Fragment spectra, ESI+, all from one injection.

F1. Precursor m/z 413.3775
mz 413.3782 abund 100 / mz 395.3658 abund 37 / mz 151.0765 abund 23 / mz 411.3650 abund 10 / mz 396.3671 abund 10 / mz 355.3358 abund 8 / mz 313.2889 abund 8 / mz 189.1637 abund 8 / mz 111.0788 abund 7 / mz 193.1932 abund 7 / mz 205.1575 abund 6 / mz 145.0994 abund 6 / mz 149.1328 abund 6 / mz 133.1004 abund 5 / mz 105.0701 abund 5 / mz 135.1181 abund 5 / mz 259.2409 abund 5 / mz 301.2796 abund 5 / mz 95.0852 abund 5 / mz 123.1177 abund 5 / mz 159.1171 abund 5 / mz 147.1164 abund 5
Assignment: Fragment formulas: 395.3658 C29H47+, 355.3358 C26H43+, 313.2889 C23H37+, 189.1637 C14H21+. Composition C29H49O+; not identified further. Likely class: Steroids and steroid derivatives. (p = 0.99). Observed at 9.0 min.
Structure candidates for C29H48O [M+H]+, most likely first: 24-Methylenelophenol, C=C(CCC(C)C1CCC2C3=CCC4C(C)C(O)CCC4(C)C3CCC21C)C(C)C 0.12; CC(C)CCCC(C)C1CCC2C3=CC=C4C(C)(C)C(O)CCC4(C)C3CCC21C 0.10; C=C(CCC(C)C1CCC2C3=C(CCC21C)C1(C)C(O)CCC(C)C1CC3)C(C)C 0.09; C=C(C)C(C)CCC(C)C1CCC2C3=C(CCC21C)C1(C)CCC(O)C(C)C1CC3 0.08; none of these 0.61

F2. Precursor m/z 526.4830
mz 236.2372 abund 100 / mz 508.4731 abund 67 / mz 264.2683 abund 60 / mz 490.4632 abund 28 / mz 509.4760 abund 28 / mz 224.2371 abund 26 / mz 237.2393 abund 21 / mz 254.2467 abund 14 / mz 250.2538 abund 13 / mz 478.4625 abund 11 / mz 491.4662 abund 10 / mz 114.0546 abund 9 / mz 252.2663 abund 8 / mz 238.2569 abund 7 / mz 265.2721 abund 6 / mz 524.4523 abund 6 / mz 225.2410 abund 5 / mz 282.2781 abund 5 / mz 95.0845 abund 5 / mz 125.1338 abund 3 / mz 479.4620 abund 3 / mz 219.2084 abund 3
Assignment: Fragments: 508.4731 C32H62NO3+, 478.4625 C31H60NO2+, 264.2683 C18H34N+, 254.2467 C16H32NO+, 236.2372 C16H30N+, 224.2371 C15H30N+. Composition C32H64NO4+; not identified further. (p = 1.00). Observed at 9.0 min.

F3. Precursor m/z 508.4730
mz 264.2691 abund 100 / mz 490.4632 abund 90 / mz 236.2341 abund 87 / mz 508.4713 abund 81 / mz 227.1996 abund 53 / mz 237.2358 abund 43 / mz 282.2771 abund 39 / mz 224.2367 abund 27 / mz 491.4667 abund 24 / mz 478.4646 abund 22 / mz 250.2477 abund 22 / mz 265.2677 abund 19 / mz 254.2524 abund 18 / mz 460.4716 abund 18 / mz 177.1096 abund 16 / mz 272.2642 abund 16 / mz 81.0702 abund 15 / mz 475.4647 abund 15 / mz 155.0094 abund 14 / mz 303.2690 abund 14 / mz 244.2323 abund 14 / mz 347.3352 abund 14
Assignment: Assigned ions: 282.2771 C18H36NO+, 264.2691 C18H34N+, 227.1996 C14H27O2+. ceramide; Cer 18:1;O2/14:1; C32H61NO3; [M+H]+. Co-elutes with F2, which gives this ion as a fragment: possibly formed in the source. Observed at 9.0 min.

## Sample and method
Organism: Homo sapiens
Mass spectrometer: maXis
Study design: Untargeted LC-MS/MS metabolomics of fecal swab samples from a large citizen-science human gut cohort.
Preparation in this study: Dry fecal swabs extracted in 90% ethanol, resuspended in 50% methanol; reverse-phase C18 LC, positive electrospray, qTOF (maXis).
Clinical group: unhealthy (not otherwise specified)
Material: feces
Extract: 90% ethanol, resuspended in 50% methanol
Project: AmericanGut3K dataset
MassIVE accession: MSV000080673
